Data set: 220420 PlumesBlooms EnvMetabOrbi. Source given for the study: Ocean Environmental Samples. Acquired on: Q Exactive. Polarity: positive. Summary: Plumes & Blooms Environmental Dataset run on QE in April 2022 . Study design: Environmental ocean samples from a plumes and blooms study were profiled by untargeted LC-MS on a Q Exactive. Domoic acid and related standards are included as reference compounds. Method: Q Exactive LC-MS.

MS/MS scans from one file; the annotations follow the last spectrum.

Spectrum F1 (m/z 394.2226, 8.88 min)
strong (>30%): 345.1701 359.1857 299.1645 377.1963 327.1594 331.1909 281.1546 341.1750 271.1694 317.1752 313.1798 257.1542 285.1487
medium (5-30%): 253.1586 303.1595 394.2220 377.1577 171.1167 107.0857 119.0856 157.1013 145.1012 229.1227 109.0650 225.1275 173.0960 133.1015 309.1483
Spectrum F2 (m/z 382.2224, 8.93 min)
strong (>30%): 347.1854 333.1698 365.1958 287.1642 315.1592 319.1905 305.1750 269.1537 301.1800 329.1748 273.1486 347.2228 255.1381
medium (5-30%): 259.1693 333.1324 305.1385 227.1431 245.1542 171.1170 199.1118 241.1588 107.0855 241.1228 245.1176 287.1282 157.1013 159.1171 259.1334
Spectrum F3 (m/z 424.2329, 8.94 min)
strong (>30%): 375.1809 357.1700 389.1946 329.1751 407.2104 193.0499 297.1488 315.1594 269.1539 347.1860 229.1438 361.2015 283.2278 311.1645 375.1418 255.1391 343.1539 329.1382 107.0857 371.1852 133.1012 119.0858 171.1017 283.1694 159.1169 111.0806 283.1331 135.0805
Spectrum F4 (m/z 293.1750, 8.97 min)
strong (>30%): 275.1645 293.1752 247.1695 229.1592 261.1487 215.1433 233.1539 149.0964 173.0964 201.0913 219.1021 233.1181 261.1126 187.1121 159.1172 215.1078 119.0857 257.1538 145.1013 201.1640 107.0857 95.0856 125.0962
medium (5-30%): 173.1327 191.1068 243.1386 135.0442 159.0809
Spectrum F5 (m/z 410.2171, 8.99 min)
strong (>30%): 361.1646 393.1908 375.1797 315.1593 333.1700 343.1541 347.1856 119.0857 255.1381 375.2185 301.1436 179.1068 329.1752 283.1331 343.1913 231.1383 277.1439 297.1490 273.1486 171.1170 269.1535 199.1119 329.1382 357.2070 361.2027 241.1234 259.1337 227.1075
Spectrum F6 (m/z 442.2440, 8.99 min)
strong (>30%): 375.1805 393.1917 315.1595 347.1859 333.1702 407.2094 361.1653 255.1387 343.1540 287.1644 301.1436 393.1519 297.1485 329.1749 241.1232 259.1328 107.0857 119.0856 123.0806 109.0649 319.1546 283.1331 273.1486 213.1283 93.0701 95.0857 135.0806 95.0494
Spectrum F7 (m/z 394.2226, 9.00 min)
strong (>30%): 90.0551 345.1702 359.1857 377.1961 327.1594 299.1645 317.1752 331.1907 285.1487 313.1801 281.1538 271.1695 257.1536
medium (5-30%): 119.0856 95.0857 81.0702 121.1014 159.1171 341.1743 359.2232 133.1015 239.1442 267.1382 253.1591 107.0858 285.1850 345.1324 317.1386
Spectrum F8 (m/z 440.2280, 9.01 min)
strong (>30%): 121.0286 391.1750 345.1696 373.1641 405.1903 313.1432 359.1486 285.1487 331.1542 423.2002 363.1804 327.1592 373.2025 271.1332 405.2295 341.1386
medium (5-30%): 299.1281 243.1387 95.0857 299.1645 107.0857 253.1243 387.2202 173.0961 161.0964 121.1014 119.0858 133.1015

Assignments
F1 (394.2226): C21H32NO6+; most likely C21H28O6 as [M+NH4]+. No structure assigned.
F2 (382.2224): C20H32NO6+; most likely C20H28O6 as [M+NH4]+. No structure assigned.
F3 (424.2329): C22H34NO7+; most likely C22H30O7 as [M+NH4]+. No structure assigned.
F4 (293.1750): Ion formula C17H25O4+; adduct and structure open.
F5 (410.2171): C21H32NO7+; most likely C21H28O7 as [M+NH4]+. No structure assigned.
F6 (442.2440): C22H36NO8+; most likely C22H32O8 as [M+NH4]+. No structure assigned.
F7 (394.2226): Ion formula C21H32NO6+; adduct and structure open.
F8 (440.2280): C22H34NO8+; most likely C22H30O8 as [M+NH4]+. No structure assigned.
